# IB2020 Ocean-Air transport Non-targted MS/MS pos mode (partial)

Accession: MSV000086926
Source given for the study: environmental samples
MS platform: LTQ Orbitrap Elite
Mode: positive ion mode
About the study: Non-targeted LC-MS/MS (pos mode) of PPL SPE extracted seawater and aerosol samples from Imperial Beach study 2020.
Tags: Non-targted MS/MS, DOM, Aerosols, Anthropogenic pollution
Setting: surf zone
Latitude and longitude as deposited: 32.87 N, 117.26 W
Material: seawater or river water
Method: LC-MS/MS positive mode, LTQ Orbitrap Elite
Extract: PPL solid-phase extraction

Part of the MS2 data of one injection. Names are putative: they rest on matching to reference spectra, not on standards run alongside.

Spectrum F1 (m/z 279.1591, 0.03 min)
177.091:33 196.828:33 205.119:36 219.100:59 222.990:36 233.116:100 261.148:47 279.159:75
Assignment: The ion is C16H23O4+.
Peaks:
  177.091 = C11H13O2+
  219.100 = C13H15O3+ loss of C3H8O
  233.116 = C14H17O3+ loss of C2H6O
  261.148 = C16H21O3+ loss of H2O
  279.159 = C16H23O4+ precursor

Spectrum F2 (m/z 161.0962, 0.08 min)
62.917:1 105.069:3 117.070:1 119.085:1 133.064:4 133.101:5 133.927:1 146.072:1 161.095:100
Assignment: The ion is C11H13O+.
Peaks:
  105.069 = C8H9+ loss of C3H4O
  117.070 = C9H9+ loss of C2H4O
  119.085 = C9H11+ loss of C2H2O
  133.064 = C9H9O+ loss of C2H4
  133.101 = C10H13+ loss of CO
  146.072 = C10H10O+•
  161.095 = C11H13O+ precursor

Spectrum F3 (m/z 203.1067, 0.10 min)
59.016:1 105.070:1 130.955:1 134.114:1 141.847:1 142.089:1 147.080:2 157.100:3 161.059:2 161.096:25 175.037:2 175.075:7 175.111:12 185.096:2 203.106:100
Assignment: The ion is C13H15O2+.
Peaks:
  105.070 = C8H9+ loss of C5H6O2
  147.080 = C10H11O+ loss of C3H4O
  157.100 = C12H13+ loss of CH2O2
  161.059 = C10H9O2+ loss of C3H6
  161.096 = C11H13O+ loss of C2H2O
  175.075 = C11H11O2+ loss of C2H4
  175.111 = C12H15O+ loss of CO
  185.096 = C13H13O+ loss of H2O
  203.106 = C13H15O2+ precursor

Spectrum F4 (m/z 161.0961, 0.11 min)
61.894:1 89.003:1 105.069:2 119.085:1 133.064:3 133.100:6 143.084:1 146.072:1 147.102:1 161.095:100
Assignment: The ion is C11H13O+.
Peaks:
  105.069 = C8H9+ loss of C3H4O
  119.085 = C9H11+ loss of C2H2O
  133.064 = C9H9O+ loss of C2H4
  133.100 = C10H13+ loss of CO
  143.084 = C11H11+ loss of H2O
  146.072 = C10H10O+•
  161.095 = C11H13O+ precursor

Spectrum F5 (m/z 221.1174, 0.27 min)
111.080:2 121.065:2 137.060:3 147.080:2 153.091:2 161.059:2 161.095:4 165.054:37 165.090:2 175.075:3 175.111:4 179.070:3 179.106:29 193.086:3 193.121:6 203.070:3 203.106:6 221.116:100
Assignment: The ion is C13H17O3+.
Peaks:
  111.080 = C7H11O+
  121.065 = C8H9O+
  137.060 = C8H9O2+ loss of C5H8O
  147.080 = C10H11O+ loss of C3H6O2
  153.091 = C9H13O2+ loss of C4H4O
  161.059 = C10H9O2+ loss of C3H8O
  161.095 = C11H13O+ loss of C2H4O2
  165.054 = C9H9O3+ loss of C4H8
  165.090 = C10H13O2+ loss of C3H4O
  175.075 = C11H11O2+ loss of C2H6O
  175.111 = C12H15O+ loss of CH2O2
  179.070 = C10H11O3+ loss of C3H6
  179.106 = C11H15O2+ loss of C2H2O
  193.086 = C11H13O3+ loss of C2H4
  193.121 = C12H17O2+ loss of CO
  203.106 = C13H15O2+ loss of H2O
  221.116 = C13H17O3+ precursor

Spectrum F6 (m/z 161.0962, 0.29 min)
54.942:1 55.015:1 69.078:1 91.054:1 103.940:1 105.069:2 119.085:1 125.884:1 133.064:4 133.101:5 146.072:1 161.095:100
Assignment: The ion is C11H13O+.
Peaks:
  91.054 = C7H7+ loss of C4H6O
  105.069 = C8H9+ loss of C3H4O
  119.085 = C9H11+ loss of C2H2O
  133.064 = C9H9O+ loss of C2H4
  133.101 = C10H13+ loss of CO
  146.072 = C10H10O+•
  161.095 = C11H13O+ precursor

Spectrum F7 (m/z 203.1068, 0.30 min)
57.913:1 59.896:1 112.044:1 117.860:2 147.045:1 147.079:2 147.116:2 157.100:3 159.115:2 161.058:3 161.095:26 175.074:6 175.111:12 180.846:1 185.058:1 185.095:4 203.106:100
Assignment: The ion is C13H15O2+.
Peaks:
  147.079 = C10H11O+ loss of C3H4O
  147.116 = C11H15+ loss of C2O2
  157.100 = C12H13+ loss of CH2O2
  159.115 = C12H15+ loss of CO2
  161.095 = C11H13O+ loss of C2H2O
  175.074 = C11H11O2+ loss of C2H4
  175.111 = C12H15O+ loss of CO
  185.095 = C13H13O+ loss of H2O
  203.106 = C13H15O2+ precursor

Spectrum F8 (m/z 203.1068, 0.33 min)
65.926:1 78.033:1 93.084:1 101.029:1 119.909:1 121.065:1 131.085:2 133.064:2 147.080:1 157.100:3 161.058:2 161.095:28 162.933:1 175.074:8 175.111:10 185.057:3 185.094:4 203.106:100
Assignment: The ion is C13H15O2+.
Peaks:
  131.085 = C10H11+ loss of C3H4O2
  133.064 = C9H9O+ loss of C4H6O
  147.080 = C10H11O+ loss of C3H4O
  157.100 = C12H13+ loss of CH2O2
  161.058 = C10H9O2+ loss of C3H6
  161.095 = C11H13O+ loss of C2H2O
  175.074 = C11H11O2+ loss of C2H4
  175.111 = C12H15O+ loss of CO
  203.106 = C13H15O2+ precursor

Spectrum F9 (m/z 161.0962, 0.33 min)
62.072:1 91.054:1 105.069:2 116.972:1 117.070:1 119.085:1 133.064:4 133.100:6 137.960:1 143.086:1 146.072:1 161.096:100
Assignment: The ion is C11H13O+.
Peaks:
  91.054 = C7H7+ loss of C4H6O
  105.069 = C8H9+ loss of C3H4O
  117.070 = C9H9+ loss of C2H4O
  119.085 = C9H11+ loss of C2H2O
  133.064 = C9H9O+ loss of C2H4
  133.100 = C10H13+ loss of CO
  146.072 = C10H10O+•
  161.096 = C11H13O+ precursor

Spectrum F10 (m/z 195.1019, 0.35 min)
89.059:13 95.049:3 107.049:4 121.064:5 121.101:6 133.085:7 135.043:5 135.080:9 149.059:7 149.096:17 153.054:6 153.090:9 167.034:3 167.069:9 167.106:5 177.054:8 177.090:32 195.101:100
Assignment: Ion C11H15O3+, likely [M+H]+ of C11H14O3; structure open.
Peaks:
  95.049 = C6H7O+
  107.049 = C7H7O+ loss of C4H8O2
  121.064 = C8H9O+ loss of C3H6O2
  121.101 = C9H13+ loss of C2H2O3
  135.043 = C8H7O2+ loss of C3H8O
  135.080 = C9H11O+ loss of C2H4O2
  149.059 = C9H9O2+ loss of C2H6O
  149.096 = C10H13O+ loss of CH2O2
  153.054 = C8H9O3+ loss of C3H6
  153.090 = C9H13O2+ loss of C2H2O
  167.069 = C9H11O3+ loss of C2H4
  167.106 = C10H15O2+ loss of CO
  177.090 = C11H13O2+ loss of H2O
  195.101 = C11H15O3+ precursor

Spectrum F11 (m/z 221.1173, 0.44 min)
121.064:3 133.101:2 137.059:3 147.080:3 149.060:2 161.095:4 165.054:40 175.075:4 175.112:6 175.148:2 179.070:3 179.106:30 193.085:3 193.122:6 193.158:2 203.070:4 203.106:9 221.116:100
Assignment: The ion is C13H17O3+.
Peaks:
  121.064 = C8H9O+
  133.101 = C10H13+ loss of C3H4O3
  137.059 = C8H9O2+ loss of C5H8O
  147.080 = C10H11O+ loss of C3H6O2
  161.095 = C11H13O+ loss of C2H4O2
  165.054 = C9H9O3+ loss of C4H8
  175.075 = C11H11O2+ loss of C2H6O
  175.112 = C12H15O+ loss of CH2O2
  179.070 = C10H11O3+ loss of C3H6
  179.106 = C11H15O2+ loss of C2H2O
  193.085 = C11H13O3+ loss of C2H4
  193.122 = C12H17O2+ loss of CO
  203.106 = C13H15O2+ loss of H2O
  221.116 = C13H17O3+ precursor

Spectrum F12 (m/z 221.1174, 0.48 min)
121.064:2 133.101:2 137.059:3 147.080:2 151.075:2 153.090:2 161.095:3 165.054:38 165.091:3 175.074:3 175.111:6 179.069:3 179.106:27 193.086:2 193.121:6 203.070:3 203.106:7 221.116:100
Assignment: The ion is C13H17O3+.
Peaks:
  121.064 = C8H9O+
  133.101 = C10H13+ loss of C3H4O3
  137.059 = C8H9O2+ loss of C5H8O
  147.080 = C10H11O+ loss of C3H6O2
  151.075 = C9H11O2+ loss of C4H6O
  153.090 = C9H13O2+ loss of C4H4O
  161.095 = C11H13O+ loss of C2H4O2
  165.054 = C9H9O3+ loss of C4H8
  165.091 = C10H13O2+ loss of C3H4O
  175.074 = C11H11O2+ loss of C2H6O
  175.111 = C12H15O+ loss of CH2O2
  179.069 = C10H11O3+ loss of C3H6
  179.106 = C11H15O2+ loss of C2H2O
  193.086 = C11H13O3+ loss of C2H4
  193.121 = C12H17O2+ loss of CO
  203.106 = C13H15O2+ loss of H2O
  221.116 = C13H17O3+ precursor

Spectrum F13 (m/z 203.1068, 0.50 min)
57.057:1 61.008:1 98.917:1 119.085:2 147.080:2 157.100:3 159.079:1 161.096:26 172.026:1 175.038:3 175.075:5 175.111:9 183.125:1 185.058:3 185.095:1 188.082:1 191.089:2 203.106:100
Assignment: The ion is C13H15O2+.
Peaks:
  119.085 = C9H11+ loss of C4H4O2
  147.080 = C10H11O+ loss of C3H4O
  157.100 = C12H13+ loss of CH2O2
  159.079 = C11H11O+ loss of C2H4O
  161.096 = C11H13O+ loss of C2H2O
  175.075 = C11H11O2+ loss of C2H4
  175.111 = C12H15O+ loss of CO
  185.095 = C13H13O+ loss of H2O
  203.106 = C13H15O2+ precursor

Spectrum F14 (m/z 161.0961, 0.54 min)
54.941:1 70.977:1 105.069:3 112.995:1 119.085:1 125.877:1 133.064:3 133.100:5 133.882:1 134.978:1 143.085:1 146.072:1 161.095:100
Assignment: The ion is C11H13O+.
Peaks:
  105.069 = C8H9+ loss of C3H4O
  119.085 = C9H11+ loss of C2H2O
  133.064 = C9H9O+ loss of C2H4
  133.100 = C10H13+ loss of CO
  143.085 = C11H11+ loss of H2O
  146.072 = C10H10O+•
  161.095 = C11H13O+ precursor

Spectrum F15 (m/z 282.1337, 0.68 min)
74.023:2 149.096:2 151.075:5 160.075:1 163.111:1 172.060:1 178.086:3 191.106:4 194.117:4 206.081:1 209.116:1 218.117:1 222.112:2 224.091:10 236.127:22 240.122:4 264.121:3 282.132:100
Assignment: Ion C14H20NO5+, likely [M+H]+ of C14H19NO5; structure open. Class: Carboxylic acids and derivatives.
Peaks:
  74.023 = C2H4NO2+
  149.096 = C10H13O+
  151.075 = C9H11O2+
  160.075 = C10H10NO+
  172.060 = C7H10NO4+
  178.086 = C10H12NO2+
  191.106 = C12H15O2+ loss of C2H5NO3
  194.117 = C11H16NO2+ loss of C3H4O3
  206.081 = C11H12NO3+ loss of C3H8O2
  209.116 = C12H17O3+ loss of C2H3NO2
  218.117 = C13H16NO2+ loss of CH2O2 + H2O
  222.112 = C12H16NO3+ loss of C2H4O2
  224.091 = C11H14NO4+ loss of C3H6O
  236.127 = C13H18NO3+ loss of CH2O2
  240.122 = C12H18NO4+ loss of C2H2O
  282.132 = C14H20NO5+ precursor
Structure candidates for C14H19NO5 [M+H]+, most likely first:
  CC(=O)CC(C)NC(Cc1ccc(O)c(O)c1)C(=O)O (0.19)
  something else (0.81)

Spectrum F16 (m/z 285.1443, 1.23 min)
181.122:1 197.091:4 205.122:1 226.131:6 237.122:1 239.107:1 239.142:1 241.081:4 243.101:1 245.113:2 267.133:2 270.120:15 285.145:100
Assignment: [M+H]+ of C13H20N2O5. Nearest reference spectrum Palythene, CC=CNC1=C(OC)C(=NCC(=O)O)CC(O)(CO)C1; the fit is partial, so an isomer is as likely. Could also be CCC=NC1=C(OC)C(=NCC(=O)O)CC(O)(CO)C1.
Peaks:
  197.091 = C9H13N2O3+ loss of C4H8O2
  226.131 = C11H18N2O3+•
  241.081 = C10H13N2O5+ loss of C3H8
  267.133 = C13H19N2O4+ loss of H2O
  270.120 = C12H18N2O5+•
  285.145 = C13H21N2O5+ precursor

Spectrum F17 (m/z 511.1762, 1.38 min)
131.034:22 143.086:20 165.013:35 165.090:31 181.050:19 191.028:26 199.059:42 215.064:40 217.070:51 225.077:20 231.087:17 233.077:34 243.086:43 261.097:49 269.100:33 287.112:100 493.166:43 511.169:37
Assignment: Level 4: C19H22F3N10O4+.
Peaks:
  165.090 = C10H13O2+
  225.077 = C9H10FN4O2+
  493.166 = C19H20F3N10O3+ loss of H2O
  511.169 = C19H22F3N10O4+ precursor

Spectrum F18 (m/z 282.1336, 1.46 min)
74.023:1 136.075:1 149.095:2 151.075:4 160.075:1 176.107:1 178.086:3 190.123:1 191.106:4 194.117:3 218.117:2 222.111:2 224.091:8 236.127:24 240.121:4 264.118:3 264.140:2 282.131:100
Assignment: Ion C14H20NO5+, likely [M+H]+ of C14H19NO5; structure open. Class: Carboxylic acids and derivatives.
Peaks:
  74.023 = C2H4NO2+
  149.095 = C10H13O+
  151.075 = C9H11O2+
  176.107 = C11H14NO+
  178.086 = C10H12NO2+
  191.106 = C12H15O2+ loss of C2H5NO3
  194.117 = C11H16NO2+ loss of C3H4O3
  218.117 = C13H16NO2+ loss of CH2O2 + H2O
  222.111 = C12H16NO3+ loss of C2H4O2
  224.091 = C11H14NO4+ loss of C3H6O
  236.127 = C13H18NO3+ loss of CH2O2
  282.131 = C14H20NO5+ precursor

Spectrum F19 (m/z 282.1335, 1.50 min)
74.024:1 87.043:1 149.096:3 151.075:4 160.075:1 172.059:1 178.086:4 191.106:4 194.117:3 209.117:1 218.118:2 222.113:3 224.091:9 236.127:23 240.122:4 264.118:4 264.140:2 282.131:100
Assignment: Ion C14H20NO5+, likely [M+H]+ of C14H19NO5; structure open. Class: Carboxylic acids and derivatives.
Peaks:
  74.024 = C2H4NO2+
  149.096 = C10H13O+
  151.075 = C9H11O2+
  178.086 = C10H12NO2+
  191.106 = C12H15O2+ loss of C2H5NO3
  194.117 = C11H16NO2+ loss of C3H4O3
  209.117 = C12H17O3+ loss of C2H3NO2
  218.118 = C13H16NO2+ loss of CH2O2 + H2O
  224.091 = C11H14NO4+ loss of C3H6O
  236.127 = C13H18NO3+ loss of CH2O2
  240.122 = C12H18NO4+ loss of C2H2O
  282.131 = C14H20NO5+ precursor

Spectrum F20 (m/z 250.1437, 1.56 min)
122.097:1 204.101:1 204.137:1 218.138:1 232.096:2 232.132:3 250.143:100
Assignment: The ion is C14H20NO3+.
Peaks:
  122.097 = C8H12N+
  204.101 = C12H14NO2+ loss of C2H6O
  204.137 = C13H18NO+ loss of CH2O2
  232.132 = C14H18NO2+ loss of H2O
  250.143 = C14H20NO3+ precursor

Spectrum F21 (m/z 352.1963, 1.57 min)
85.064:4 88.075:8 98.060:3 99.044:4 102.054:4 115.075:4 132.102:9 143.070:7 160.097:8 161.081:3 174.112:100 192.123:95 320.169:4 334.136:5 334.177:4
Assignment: Ion C15H30NO8+, likely [M+H]+ of C15H29NO8; structure open. Class: Organooxygen compounds.
Peaks:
  88.075 = C4H10NO+
  102.054 = C4H8NO2+
  132.102 = C6H14NO2+
  143.070 = C7H11O3+
  160.097 = C7H14NO3+
  174.112 = C8H16NO3+
  192.123 = C8H18NO4+
Structure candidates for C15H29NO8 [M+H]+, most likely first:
  COC1COC(OC2C(C)OC(O)C(O)C2N(C)C)C(OC)C1O (0.09)
  COC1C(O)C(C)OC(OC2C(C)OC(O)C(O)C2N(C)C)C1O (in silico) (0.06)
  COC1C(OC2C(O)OC(C)C(O)C2N(C)C)OC(C)C(O)C1O (in silico) (0.03)
  something else (0.82)

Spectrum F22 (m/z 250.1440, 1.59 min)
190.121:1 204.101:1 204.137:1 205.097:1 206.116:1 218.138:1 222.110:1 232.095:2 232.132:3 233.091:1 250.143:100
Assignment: The ion is C14H20NO3+.
Peaks:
  190.121 = C12H16NO+ loss of C2H4O2
  204.101 = C12H14NO2+ loss of C2H6O
  204.137 = C13H18NO+ loss of CH2O2
  206.116 = C12H16NO2+ loss of C2H4O
  232.132 = C14H18NO2+ loss of H2O
  250.143 = C14H20NO3+ precursor

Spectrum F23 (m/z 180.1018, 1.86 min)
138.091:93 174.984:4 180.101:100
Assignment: Ion C10H14NO2+, likely [M+H]+ of C10H13NO2; structure open.
Peaks:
  138.091 = C8H12NO+ loss of C2H2O
  180.101 = C10H14NO2+ precursor

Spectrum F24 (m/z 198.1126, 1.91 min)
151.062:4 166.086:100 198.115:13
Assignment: Ion C10H16NO3+, likely [M+H]+ of C10H15NO3; structure open.
Peaks:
  166.086 = C9H12NO2+ loss of CH4O

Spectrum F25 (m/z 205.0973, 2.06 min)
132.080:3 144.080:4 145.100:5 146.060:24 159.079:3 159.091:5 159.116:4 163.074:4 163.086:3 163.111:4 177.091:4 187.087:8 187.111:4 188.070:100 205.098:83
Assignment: [M+H]+ of C11H12N2O2. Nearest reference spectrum Tryptophan, NC(Cc1c[nH]c2ccccc12)C(=O)O; the fit is partial, so an isomer is as likely. The isomer O=C(O)CNCc1c[nH]c2ccccc12 fits about as well. Class: Organoheterocyclic compounds / Indoles and derivatives.
Peaks:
  132.080 = C9H10N+ loss of C2H3NO2
  144.080 = C10H10N+ loss of CH3NO2
  146.060 = C9H8NO+ loss of C2H5NO
  159.091 = C10H11N2+ loss of CH2O2
  188.070 = C11H10NO2+ loss of NH3
  205.098 = C11H13N2O2+ precursor

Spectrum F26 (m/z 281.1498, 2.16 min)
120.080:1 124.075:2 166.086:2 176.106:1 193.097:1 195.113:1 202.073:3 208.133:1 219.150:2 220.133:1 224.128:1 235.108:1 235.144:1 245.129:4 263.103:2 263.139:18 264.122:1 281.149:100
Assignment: Ion formula probably C14H21N2O4+.
Peaks:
  120.080 = C8H10N+
  124.075 = C7H10NO+
  166.086 = C9H12NO2+
  176.106 = C11H14NO+
  193.097 = C10H13N2O2+ loss of C4H8O2
  195.113 = C10H15N2O2+ loss of C4H6O2
  202.073 = C11H10N2O2+•
  208.133 = C12H18NO2+ loss of C2H3NO2
  220.133 = C13H18NO2+ loss of CH3NO2
  224.128 = C12H18NO3+ loss of C2H3NO
  235.144 = C13H19N2O2+ loss of CH2O2
  263.139 = C14H19N2O3+ loss of H2O
  264.122 = C14H18NO4+ loss of NH3
  281.149 = C14H21N2O4+ precursor
Structure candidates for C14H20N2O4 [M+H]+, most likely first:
  O=C(O)CCCCCCCC(=O)Nc1ncccc1O (in silico) (0.06)
  CCC(C)C(N=Cc1c(CO)cnc(C)c1O)C(=O)O (0.04)
  something else (0.90)

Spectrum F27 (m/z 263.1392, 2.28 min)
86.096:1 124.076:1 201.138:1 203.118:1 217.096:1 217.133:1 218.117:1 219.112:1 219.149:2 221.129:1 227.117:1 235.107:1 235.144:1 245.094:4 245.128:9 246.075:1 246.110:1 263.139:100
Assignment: The ion is C14H19N2O3+.
Peaks:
  86.096 = C5H12N+
  124.076 = C7H10NO+
  201.138 = C13H17N2+ loss of CH2O3
  203.118 = C12H15N2O+ loss of C2H4O2
  217.096 = C12H13N2O2+ loss of C2H6O
  217.133 = C13H17N2O+ loss of CH2O2
  218.117 = C13H16NO2+ loss of CH3NO
  219.112 = C12H15N2O2+ loss of C2H4O
  219.149 = C13H19N2O+ loss of CO2
  227.117 = C14H15N2O+ loss of 2 H2O
  235.107 = C12H15N2O3+ loss of C2H4
  235.144 = C13H19N2O2+ loss of CO
  245.128 = C14H17N2O2+ loss of H2O
  263.139 = C14H19N2O3+ precursor

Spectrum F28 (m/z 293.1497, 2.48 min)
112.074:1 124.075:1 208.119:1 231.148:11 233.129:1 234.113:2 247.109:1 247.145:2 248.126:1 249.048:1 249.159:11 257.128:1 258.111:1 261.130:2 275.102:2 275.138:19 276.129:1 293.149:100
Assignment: The ion is C15H21N2O4+.
Peaks:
  124.075 = C7H10NO+
  231.148 = C14H19N2O+ loss of CH2O3
  233.129 = C13H17N2O2+ loss of C2H4O2
  249.159 = C14H21N2O2+ loss of CO2
  257.128 = C15H17N2O2+ loss of 2 H2O
  258.111 = C15H16NO3+ loss of H2O + NH3
  275.138 = C15H19N2O3+ loss of H2O
  293.149 = C15H21N2O4+ precursor

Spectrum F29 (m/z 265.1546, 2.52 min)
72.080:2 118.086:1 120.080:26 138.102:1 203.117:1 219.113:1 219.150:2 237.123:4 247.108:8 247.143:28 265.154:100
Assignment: Ion C14H21N2O3+, likely [M+H]+ of C14H20N2O3; structure open.
Peaks:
  72.080 = C4H10N+
  120.080 = C8H10N+
  237.123 = C12H17N2O3+ loss of C2H4
  247.143 = C14H19N2O2+ loss of H2O
  265.154 = C14H21N2O3+ precursor
